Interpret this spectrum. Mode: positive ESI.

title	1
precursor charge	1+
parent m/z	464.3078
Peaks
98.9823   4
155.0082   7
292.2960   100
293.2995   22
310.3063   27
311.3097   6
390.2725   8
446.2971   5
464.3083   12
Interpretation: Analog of LPE O-18:1; mass difference -2.0157, -H2. 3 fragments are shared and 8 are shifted. Ion C23H47NO6P+, neutral C23H46NO6P. Most simply two fewer hydrogens (one more ring or double bond), position undetermined. Treat the relationship as a lead only. RT 437 s.
Assigned peaks: 98.9823 = H4O4P+ | 155.0082 = C3H8O5P+ | 292.2960 = C20H38N+ loss of C3H9O6P | 310.3063 = C20H40NO+ loss of C3H7O5P | 390.2725 = C20H41NO4P+ loss of C3H6O2 | 464.3083 = C23H47NO6P+ (precursor)

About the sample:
Source given for the study: food metagenome
Mass spectrometer: maXis
Method: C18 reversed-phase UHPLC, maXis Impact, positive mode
Extract: ethanol
Material: turkey
Data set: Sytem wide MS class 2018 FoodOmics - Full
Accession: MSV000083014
